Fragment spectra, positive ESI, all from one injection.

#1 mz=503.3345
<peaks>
MZ=503.3340|INT=100 = precursor
MZ=225.1095|INT=62 = C10H18NaO4+
MZ=247.1304|INT=28 = C13H20NaO3+
MZ=331.2234|INT=20 = C19H32NaO3+ (C9H16O3 lost)
MZ=219.1362|INT=6 = C12H20NaO2+
MZ=317.2075|INT=6
MZ=414.8859|INT=5
MZ=304.2005|INT=4
MZ=358.6670|INT=4
MZ=81.0702|INT=4 = C6H9+
MZ=436.8045|INT=4
MZ=95.0854|INT=4 = C7H11+
MZ=458.0456|INT=4
MZ=261.1453|INT=3 = C14H22NaO3+
</peaks>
Ion formula C28H48NaO6+; adduct and structure open. RT = 8.2 min.
Candidates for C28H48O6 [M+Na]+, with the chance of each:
  Brassinolide, CC(C)C(C)C(O)C(O)C(C)C1CCC2C3COC(=O)C4CC(O)C(O)CC4(C)C3CCC12C (13%)
  something else (87%)

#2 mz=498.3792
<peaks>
MZ=277.2158|INT=100 = C18H29O2+
MZ=309.2422|INT=47 = C19H33O3+ (C9H19NO3 lost)
MZ=236.1492|INT=17 = C10H22NO5+
MZ=81.0699|INT=16 = C6H9+
MZ=95.0854|INT=13 = C7H11+
MZ=121.1011|INT=13
MZ=135.1169|INT=12
MZ=67.0546|INT=12 = C5H7+
MZ=133.1013|INT=10
MZ=109.1013|INT=10 = C8H13+
MZ=93.0698|INT=10 = C7H9+
MZ=217.1425|INT=9 = C11H21O4+
MZ=259.2050|INT=8 = C18H27O+
MZ=149.1320|INT=8 = C11H17+
</peaks>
Ion formula C28H52NO6+; adduct and structure open. RT = 8.3 min

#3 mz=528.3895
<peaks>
MZ=277.2162|INT=100 = C18H29O2+
MZ=125.0961|INT=64 = C8H13O+
MZ=203.1277|INT=62 = C10H19O4+
MZ=93.0699|INT=49 = C7H9+
MZ=107.0856|INT=48 = C8H11+
MZ=81.0700|INT=48 = C6H9+
MZ=97.1010|INT=39 = C7H13+
MZ=309.2426|INT=34 = C19H33O3+
MZ=67.0546|INT=33 = C5H7+
MZ=95.0855|INT=29 = C7H11+
MZ=109.1012|INT=29 = C8H13+
MZ=83.0856|INT=29 = C6H11+
MZ=139.1115|INT=29 = C9H15O+
MZ=69.0701|INT=27 = C5H9+
</peaks>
Likely formula C29H50O7 ([M+NH4]+, ion C29H54NO7+). RT = 8.5 min

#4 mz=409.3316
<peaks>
MZ=71.0858|INT=100 = C5H11+
MZ=99.0804|INT=69 = C6H11O+
MZ=391.3214|INT=31 = C25H43O3+ (H2O lost)
MZ=121.1010|INT=24
MZ=69.0702|INT=22 = C5H9+
MZ=81.0700|INT=22 = C6H9+
MZ=95.0855|INT=18 = C7H11+
MZ=67.0545|INT=16 = C5H7+
MZ=97.1012|INT=12 = C7H13+
MZ=149.0959|INT=12 = C10H13O+
MZ=109.1012|INT=11 = C8H13+
MZ=107.0855|INT=11 = C8H11+
MZ=359.2946|INT=11 = C24H39O2+ (CH6O2 lost)
MZ=83.0856|INT=10 = C6H11+
</peaks>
Ion formula C25H45O4+; adduct and structure open. RT = 8.6 min

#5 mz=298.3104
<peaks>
MZ=298.3103|INT=100 = precursor
MZ=69.0702|INT=25 = C5H9+
MZ=83.0855|INT=23 = C6H11+
MZ=95.0853|INT=21 = C7H11+
MZ=248.2459|INT=18
MZ=81.0702|INT=13 = C6H9+
MZ=60.0812|INT=12 = C3H10N+
MZ=266.2552|INT=12
MZ=163.9530|INT=11
MZ=57.0704|INT=11 = C4H9+
MZ=111.1167|INT=10 = C8H15+ (C11H25NO lost)
MZ=200.8658|INT=9
MZ=70.0734|INT=7
</peaks>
Ion formula C19H40NO+; adduct and structure open. RT = 8.7 min

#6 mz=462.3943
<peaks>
MZ=444.3835|INT=100 = C29H50NO2+ (H2O lost)
MZ=154.0864|INT=33 = C8H12NO2+
MZ=462.3947|INT=33 = precursor
MZ=182.0816|INT=21 = C9H12NO3+
MZ=180.1014|INT=19 = C10H14NO2+
MZ=139.0753|INT=12 = C8H11O2+
MZ=83.0858|INT=9 = C6H11+
MZ=69.0701|INT=9 = C5H9+
MZ=138.0910|INT=8 = C8H12NO+
MZ=71.0858|INT=8 = C5H11+
MZ=445.3675|INT=6 = C29H49O3+ (NH3 lost)
MZ=426.3755|INT=5
MZ=57.0704|INT=5 = C4H9+
MZ=164.0706|INT=5 = C9H10NO2+
</peaks>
Ion formula C29H52NO3+; adduct and structure open. RT = 9.1 min

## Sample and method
Source given for the study: environmental samples
Mass spectrometer: Q Exactive
Sample: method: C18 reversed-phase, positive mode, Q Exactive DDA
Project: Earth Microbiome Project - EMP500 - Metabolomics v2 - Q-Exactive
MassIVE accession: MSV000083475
